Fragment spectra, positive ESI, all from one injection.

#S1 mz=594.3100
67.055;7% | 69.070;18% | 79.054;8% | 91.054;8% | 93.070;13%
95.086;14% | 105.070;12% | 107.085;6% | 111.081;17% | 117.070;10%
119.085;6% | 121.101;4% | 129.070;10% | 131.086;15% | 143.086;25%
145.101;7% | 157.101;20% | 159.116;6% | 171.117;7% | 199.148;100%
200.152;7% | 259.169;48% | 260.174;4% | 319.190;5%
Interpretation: C27H48NO13+; most likely C27H44O13 as [M+NH4]+. No structure assigned. Elutes at 4.7 min.

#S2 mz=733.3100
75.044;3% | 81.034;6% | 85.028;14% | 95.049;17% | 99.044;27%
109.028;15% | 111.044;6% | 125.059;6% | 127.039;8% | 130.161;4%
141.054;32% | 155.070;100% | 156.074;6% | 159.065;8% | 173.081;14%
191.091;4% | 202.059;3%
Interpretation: Not annotated. Elutes at 5.0 min.

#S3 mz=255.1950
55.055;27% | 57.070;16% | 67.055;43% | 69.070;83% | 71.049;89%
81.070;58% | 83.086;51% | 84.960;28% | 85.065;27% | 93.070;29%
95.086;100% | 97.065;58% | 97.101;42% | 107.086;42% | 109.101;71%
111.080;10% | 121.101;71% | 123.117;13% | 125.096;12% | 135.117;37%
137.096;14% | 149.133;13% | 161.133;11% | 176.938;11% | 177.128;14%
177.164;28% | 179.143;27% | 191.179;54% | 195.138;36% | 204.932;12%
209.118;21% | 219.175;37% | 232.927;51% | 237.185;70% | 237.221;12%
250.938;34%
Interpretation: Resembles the [M+H-H2O]+ spectrum of 12-Hydroxy lauric acid (O=C(O)CCCCCCCCCCCO, m/z 199.1693); the precursor differs by +C3H4O. That gives C15H27O3+. The formula is firmer than the structure. Elutes at 5.1 min.

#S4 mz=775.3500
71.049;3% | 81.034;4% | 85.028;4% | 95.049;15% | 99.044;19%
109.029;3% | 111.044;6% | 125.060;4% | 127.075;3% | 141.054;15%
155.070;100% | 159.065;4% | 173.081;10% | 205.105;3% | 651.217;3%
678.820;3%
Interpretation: Unknown. Elutes at 5.1 min.

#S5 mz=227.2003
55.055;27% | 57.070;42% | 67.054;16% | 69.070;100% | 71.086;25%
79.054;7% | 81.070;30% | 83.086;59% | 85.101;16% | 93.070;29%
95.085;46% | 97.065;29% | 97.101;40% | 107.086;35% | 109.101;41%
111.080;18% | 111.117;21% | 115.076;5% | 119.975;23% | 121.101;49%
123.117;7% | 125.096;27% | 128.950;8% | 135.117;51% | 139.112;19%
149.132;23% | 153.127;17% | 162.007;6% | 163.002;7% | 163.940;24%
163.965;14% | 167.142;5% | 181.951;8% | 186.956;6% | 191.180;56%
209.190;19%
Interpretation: Composition C14H27O2+; not identified further. Elutes at 5.4 min.

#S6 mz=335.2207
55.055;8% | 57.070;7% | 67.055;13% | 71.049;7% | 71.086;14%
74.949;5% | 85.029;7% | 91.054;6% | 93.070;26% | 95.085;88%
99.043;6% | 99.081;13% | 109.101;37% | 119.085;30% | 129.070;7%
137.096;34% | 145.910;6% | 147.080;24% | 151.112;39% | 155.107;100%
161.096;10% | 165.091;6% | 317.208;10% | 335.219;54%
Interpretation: Composition C20H31O4+; not identified further. Elutes at 5.9 min.

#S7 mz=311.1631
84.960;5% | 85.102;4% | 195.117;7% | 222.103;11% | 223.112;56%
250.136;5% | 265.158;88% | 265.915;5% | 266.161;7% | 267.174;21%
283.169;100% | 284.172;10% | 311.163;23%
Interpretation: Composition C20H23O3+; not identified further. Elutes at 6.2 min.

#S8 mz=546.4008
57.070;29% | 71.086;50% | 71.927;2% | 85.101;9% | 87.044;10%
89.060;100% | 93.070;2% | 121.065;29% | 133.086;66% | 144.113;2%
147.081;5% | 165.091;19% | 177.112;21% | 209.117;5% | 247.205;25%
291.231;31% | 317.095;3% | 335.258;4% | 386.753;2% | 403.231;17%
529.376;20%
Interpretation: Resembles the [M+NH4]+ spectrum of Nonoxynol-9 (CCCCCCCCCc1ccc(OCCOCCOCCOCCOCCOCCOCCOCCOCCO)cc1, m/z 634.4525); the precursor differs by -C4H8O2. So [M+NH4]+ of C29H52O8. The formula is firmer than the structure. Elutes at 6.6 min.

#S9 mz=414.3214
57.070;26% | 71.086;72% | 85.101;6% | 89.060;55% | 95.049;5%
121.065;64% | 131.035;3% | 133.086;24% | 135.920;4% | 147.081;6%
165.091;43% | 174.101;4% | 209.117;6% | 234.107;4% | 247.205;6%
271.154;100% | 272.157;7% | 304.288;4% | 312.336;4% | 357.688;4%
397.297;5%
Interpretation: C23H44NO5+; most likely C23H40O5 as [M+NH4]+. No structure assigned. Elutes at 6.7 min.
Candidates for C23H40O5 [M+NH4]+, with the chance of each: CCCCCCC(C)(C)c1ccc(OCCOCCOCCOCCO)cc1 (0.30); something else (0.70)

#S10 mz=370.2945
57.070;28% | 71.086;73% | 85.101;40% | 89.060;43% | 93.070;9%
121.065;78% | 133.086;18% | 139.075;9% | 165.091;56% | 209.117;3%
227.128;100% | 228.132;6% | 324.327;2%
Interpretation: C21H40NO4+; most likely C21H36O4 as [M+NH4]+. No structure assigned. Likely class: Phenol ethers. Elutes at 6.7 min.
Candidates for C21H36O4 [M+NH4]+, with the chance of each: CCCCCCC(C)(C)c1ccc(OCCOCCOCCO)cc1 (0.30); something else (0.70)

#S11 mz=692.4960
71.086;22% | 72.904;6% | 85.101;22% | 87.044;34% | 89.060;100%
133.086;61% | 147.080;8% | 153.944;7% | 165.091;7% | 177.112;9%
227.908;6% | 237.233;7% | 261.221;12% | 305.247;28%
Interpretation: C36H70NO11+; most likely C36H66O11 as [M+NH4]+. No structure assigned. Likely class: Phenol ethers. Elutes at 6.9 min.
Candidates for C36H66O11 [M+NH4]+, with the chance of each: CCCCCCCCCCc1ccc(OCCOCCOCCOCCOCCOCCOCCOCCOCCOCCO)cc1 (in silico) (0.11); CCCCCCCCCCc1ccccc1OCCOCCOCCOCCOCCOCCOCCOCCOCCOCCO (0.07); something else (0.82)

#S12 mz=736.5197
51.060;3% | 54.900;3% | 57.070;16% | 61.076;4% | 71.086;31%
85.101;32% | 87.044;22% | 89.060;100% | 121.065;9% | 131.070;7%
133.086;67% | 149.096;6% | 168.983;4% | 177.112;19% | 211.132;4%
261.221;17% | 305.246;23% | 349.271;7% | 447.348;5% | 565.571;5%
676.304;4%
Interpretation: C38H74NO12+; most likely C38H70O12 as [M+NH4]+. No structure assigned. Likely class: Phenol ethers. Elutes at 6.9 min.
Candidates for C38H70O12 [M+NH4]+, with the chance of each: CCCCCCCCCCc1ccc(OCCOCCOCCOCCOCCOCCOCCOCCOCCOCCOCCO)cc1 (in silico) (0.16); something else (0.84)

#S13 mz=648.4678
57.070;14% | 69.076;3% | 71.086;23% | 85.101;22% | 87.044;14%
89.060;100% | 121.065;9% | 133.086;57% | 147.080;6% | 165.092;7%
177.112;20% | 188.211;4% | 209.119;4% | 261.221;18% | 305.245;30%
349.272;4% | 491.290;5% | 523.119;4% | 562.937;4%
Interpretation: C34H66NO10+; most likely C34H62O10 as [M+NH4]+. No structure assigned. Likely class: Phenol ethers. Elutes at 6.9 min.
Candidates for C34H62O10 [M+NH4]+, with the chance of each: CCCCCCCCCCc1ccc(OCCOCCOCCOCCOCCOCCOCCOCCOCCO)cc1 (in silico) (0.15); CCCCCCCCCc1ccc(OCCOCCCOCCOCCOCCOCCOCCOCCOCCO)cc1 (in silico) (0.03); something else (0.82)

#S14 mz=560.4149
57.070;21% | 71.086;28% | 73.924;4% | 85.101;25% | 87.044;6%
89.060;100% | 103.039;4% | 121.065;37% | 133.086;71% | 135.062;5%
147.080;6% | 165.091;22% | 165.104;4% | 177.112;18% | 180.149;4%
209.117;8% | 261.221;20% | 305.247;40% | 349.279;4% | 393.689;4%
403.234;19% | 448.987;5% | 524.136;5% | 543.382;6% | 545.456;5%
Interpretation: C30H58NO8+; most likely C30H54O8 as [M+NH4]+. No structure assigned. Elutes at 6.9 min.

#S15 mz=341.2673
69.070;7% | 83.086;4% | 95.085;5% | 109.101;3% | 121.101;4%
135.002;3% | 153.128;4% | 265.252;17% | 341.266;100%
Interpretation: Composition C20H37O4+; not identified further. Elutes at 7.0 min.

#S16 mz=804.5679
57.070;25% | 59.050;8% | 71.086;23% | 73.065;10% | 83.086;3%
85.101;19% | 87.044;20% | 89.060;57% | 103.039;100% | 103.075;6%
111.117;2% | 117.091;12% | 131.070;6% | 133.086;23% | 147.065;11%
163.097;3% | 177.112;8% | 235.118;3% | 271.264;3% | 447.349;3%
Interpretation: C39H82NO15+; most likely C39H78O15 as [M+NH4]+. No structure assigned. Likely class: Carboxylic acids and derivatives. Elutes at 7.2 min.
Candidates for C39H78O15 [M+NH4]+, with the chance of each: CCCCCCCCCCCCCOCCOCCOCCOCCOCCOCCOCCOCCOCCOCCOCCOCCOCC(=O)O (0.44); CCCCCCCCCCCCCOC(=O)COCCOCCOCCOCCOCCOCCOCCOCCOCCOCCOCCOCCO (in silico) (0.03); CCCCCCCCCCCCOCCOCCOCCOCCOCCOCCOCCOCCOCCOCCOCCOCCOCC(=O)OC (0.03); something else (0.50)

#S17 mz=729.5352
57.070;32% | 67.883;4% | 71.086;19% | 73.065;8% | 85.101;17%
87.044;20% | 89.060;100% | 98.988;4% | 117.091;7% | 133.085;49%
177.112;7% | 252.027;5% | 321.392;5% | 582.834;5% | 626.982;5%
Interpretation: C37H77O13+; most likely C37H76O13 as [M+H]+. No structure assigned. Likely class: Organooxygen compounds. Elutes at 7.2 min.
Candidates for C37H76O13 [M+H]+, with the chance of each: CCCCCCCCCCCCCOCCOCCOCCOCCOCCOCCOCCOCCOCCOCCOCCOCCO (0.30); CC(C)CCCCCCCCCCOCCOCCOCCOCCOCCOCCOCCOCCOCCOCCOCCOCCO (0.04); something else (0.66)

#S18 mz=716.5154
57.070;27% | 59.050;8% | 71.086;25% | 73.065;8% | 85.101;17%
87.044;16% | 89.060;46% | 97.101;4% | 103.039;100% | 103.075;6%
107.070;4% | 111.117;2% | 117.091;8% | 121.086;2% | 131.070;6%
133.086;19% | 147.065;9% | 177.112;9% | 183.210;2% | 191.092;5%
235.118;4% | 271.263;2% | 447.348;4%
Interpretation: C35H74NO13+; most likely C35H70O13 as [M+NH4]+. No structure assigned. Elutes at 7.2 min.
Candidates for C35H70O13 [M+NH4]+, with the chance of each: CCCCCCCCCCCCCOCCOCCOCCOCCOCCOCCOCCOCCOCCOCCOCC(=O)O (0.49); something else (0.51)

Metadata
Sample origin: Homo sapiens
MS platform: Q Exactive
Study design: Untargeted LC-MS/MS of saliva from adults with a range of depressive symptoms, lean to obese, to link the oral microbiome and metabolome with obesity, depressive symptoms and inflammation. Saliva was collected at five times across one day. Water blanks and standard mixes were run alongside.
Time: 16:00 h
Material: saliva
Extract: 80% methanol
Title: SEED - Saliva Dataset
